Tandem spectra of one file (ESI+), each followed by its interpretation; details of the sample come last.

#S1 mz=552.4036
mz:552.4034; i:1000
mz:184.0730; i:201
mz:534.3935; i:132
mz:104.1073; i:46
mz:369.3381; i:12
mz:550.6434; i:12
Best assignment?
LPC 20:0, C28H58NO7P, [M+H]+; lysophosphatidylcholine by its class-specific fragments. Elutes at 201 s.
Fragment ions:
  104.1073 = C5H14NO+
  184.0730 = C5H15NO4P+
  369.3381 = C23H45O3+ (C5H14NO4P lost)
  534.3935 = C28H57NO6P+ (H2O lost)
  552.4034 = C28H59NO7P+ (precursor)

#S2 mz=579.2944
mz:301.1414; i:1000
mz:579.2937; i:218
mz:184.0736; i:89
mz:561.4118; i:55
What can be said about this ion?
Composition C32H44NaO8+; not identified further. (p = 0.94). Elutes at 204 s.

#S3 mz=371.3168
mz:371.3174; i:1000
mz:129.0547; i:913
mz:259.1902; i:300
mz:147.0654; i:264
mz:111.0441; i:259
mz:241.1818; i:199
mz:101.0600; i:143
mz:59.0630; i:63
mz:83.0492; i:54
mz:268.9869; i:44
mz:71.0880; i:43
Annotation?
C22H42O4, seen as [M+H]+. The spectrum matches Di(2-ethylhexyl) adipate, C(CC)(CCCC)COC(=O)CCCCC(=O)OCC(CC)CCCC (MSI level 2). Belongs to Lipids and lipid-like molecules / Fatty Acyls. Elutes at 208 s.
Fragment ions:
  83.0492 = C5H7O+
  101.0600 = C5H9O2+
  111.0441 = C6H7O2+
  129.0547 = C6H9O3+
  147.0654 = C6H11O4+
  259.1902 = C14H27O4+ (C8H16 lost)
  371.3174 = C22H43O4+ (precursor)

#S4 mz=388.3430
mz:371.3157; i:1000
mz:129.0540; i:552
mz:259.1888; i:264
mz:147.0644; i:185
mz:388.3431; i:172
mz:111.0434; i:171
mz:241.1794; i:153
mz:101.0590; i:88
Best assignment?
Composition C22H46NO4+; not identified further. Likely class: Fatty Acyls. (p = 1.00). Elutes at 208 s.
Fragment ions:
  101.0590 = C5H9O2+
  111.0434 = C6H7O2+
  129.0540 = C6H9O3+
  147.0644 = C6H11O4+
  259.1888 = C14H27O4+ (C8H19N lost)
  371.3157 = C22H43O4+ (NH3 lost)
  388.3431 = C22H46NO4+ (precursor)

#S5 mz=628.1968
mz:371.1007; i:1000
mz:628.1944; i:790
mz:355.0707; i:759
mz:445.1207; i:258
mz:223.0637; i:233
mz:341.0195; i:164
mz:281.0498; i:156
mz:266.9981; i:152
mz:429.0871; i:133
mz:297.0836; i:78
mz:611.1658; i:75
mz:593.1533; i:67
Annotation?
No annotation. Elutes at 239 s.

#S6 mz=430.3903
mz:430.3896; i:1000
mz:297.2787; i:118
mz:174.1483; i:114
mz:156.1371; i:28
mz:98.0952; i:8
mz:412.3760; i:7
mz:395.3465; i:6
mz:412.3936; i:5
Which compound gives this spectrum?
Likely formula C25H51NO4 ([M+H]+, ion C25H52NO4+). Likely class: Fatty Acyls. (p = 0.98). Elutes at 261 s.
Possible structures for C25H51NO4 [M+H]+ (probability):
  0.17 CCCCCCCCCCCCCCCC(=O)OC(C)CN(CC(C)O)CC(C)O (in silico)
  0.83 none of these
Fragment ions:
  98.0952 = C6H12N+
  156.1371 = C9H18NO+
  174.1483 = C9H20NO2+
  297.2787 = C19H37O2+ (C6H15NO2 lost)
  412.3760 = C25H50NO3+ (H2O lost)
  430.3896 = C25H52NO4+ (precursor)

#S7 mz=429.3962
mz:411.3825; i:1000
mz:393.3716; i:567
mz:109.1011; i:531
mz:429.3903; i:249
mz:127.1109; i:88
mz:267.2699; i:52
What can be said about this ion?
Likely formula C26H52O4 ([M+H]+, ion C26H53O4+). Likely class: Fatty Acyls. (p = 1.00). Elutes at 279 s.
Fragment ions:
  109.1011 = C8H13+
  127.1109 = C8H15O+
  267.2699 = C18H35O+ (C8H18O3 lost)
  393.3716 = C26H49O2+ (2 H2O lost)
  411.3825 = C26H51O3+ (H2O lost)
  429.3903 = C26H53O4+ (precursor)

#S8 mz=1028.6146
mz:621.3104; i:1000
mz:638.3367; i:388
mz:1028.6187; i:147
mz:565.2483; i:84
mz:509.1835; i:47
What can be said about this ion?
No confident match or formula. Elutes at 285 s.

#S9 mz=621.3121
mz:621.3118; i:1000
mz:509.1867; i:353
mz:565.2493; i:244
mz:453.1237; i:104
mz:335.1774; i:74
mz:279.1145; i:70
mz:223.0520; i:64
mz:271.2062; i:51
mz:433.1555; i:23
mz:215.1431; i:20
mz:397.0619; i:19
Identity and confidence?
Likely formula C33H50O7P2 ([M+H]+, ion C33H51O7P2+). Likely class: Benzene and substituted derivatives. (p = 0.94). Elutes at 292 s.
Possible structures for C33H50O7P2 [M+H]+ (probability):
  0.30 CC(C)(C)c1ccc(OP2OCC3(CO2)COP(=O)(Oc2ccc(C(C)(C)C)cc2C(C)(C)C)OC3)c(C(C)(C)C)c1
  0.04 CC(C)(C)c1ccc(OP2(=O)OCC3(CO2)COP(=O)(c2ccc(C(C)(C)C)cc2C(C)(C)C)OC3)c(C(C)(C)C)c1 (in silico)
  0.66 none of these
Fragment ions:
  215.1431 = C15H19O+
  223.0520 = C11H12O3P+
  271.2062 = C19H27O+
  279.1145 = C15H20O3P+
  397.0619 = C17H19O7P2+
  433.1555 = C19H31O7P2+ (C14H20 lost)
  453.1237 = C21H27O7P2+ (C12H24 lost)
  509.1867 = C25H35O7P2+ (C8H16 lost)
  565.2493 = C29H43O7P2+ (C4H8 lost)
  621.3118 = C33H51O7P2+ (precursor)

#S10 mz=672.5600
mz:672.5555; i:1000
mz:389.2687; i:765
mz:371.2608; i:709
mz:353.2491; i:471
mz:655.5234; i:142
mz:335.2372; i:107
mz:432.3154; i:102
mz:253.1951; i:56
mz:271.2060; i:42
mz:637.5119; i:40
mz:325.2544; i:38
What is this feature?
No confident match or formula. Elutes at 298 s.

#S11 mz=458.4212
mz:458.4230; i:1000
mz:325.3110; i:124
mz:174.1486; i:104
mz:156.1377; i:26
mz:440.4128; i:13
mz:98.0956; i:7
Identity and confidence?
Likely formula C27H55NO4 ([M+H]+, ion C27H56NO4+). Likely class: Fatty Acyls. (p = 0.94). Elutes at 315 s.
Possible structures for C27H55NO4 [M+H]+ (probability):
  0.10 CCCCCCCCCCCCCCCCCC(=O)OC(C)CN(CC(C)O)CC(C)O (in silico)
  0.90 none of these
Fragment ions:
  98.0956 = C6H12N+
  156.1377 = C9H18NO+
  174.1486 = C9H20NO2+
  325.3110 = C21H41O2+ (C6H15NO2 lost)
  458.4230 = C27H56NO4+ (precursor)

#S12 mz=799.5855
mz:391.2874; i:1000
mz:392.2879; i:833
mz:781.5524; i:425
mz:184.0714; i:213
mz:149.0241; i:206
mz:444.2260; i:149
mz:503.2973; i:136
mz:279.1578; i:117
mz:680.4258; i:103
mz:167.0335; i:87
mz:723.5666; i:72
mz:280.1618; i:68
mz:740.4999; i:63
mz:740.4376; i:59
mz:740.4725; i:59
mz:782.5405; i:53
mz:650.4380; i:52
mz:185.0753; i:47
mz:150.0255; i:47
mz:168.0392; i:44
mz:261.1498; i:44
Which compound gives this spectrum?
No annotation. Elutes at 316 s.

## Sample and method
Source: Mus musculus
Run details: material: plasma; treatment: high-fat diet, diet reversed to control; time: 24 weeks of age; strain: C57BL/6
Dataset: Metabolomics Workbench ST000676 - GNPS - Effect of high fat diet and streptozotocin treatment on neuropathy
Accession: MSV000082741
